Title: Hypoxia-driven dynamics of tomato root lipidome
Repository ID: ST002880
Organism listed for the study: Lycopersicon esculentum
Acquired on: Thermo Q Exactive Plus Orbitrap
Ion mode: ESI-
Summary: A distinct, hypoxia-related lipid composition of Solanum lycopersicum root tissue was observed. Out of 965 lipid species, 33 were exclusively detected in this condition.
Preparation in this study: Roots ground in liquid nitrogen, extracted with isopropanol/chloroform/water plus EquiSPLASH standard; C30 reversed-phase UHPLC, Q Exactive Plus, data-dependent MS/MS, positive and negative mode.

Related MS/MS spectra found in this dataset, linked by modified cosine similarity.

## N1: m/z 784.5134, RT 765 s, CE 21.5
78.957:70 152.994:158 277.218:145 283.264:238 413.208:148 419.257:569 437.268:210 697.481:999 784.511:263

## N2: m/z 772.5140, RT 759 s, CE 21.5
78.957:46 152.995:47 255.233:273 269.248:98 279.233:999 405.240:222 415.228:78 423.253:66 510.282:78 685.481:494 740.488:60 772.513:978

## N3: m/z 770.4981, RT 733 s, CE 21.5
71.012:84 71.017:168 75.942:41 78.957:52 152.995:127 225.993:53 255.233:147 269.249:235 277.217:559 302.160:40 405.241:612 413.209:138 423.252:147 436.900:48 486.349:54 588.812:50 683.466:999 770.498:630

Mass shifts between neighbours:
N1 - N3: 14.015 (+CH2)
N2 - N3: 2.016 (+H2)

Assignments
N1: PS 18:0_18:3, C42H76NO10P, [M-H]-; phosphatidylserine by its class-specific fragments.
N3: PS 17:0_18:3, C41H74NO10P, [M-H]-; phosphatidylserine by its class-specific fragments.
N2: Lipid: PS 17:0_18:2 (C41H76NO10P, [M-H]-).
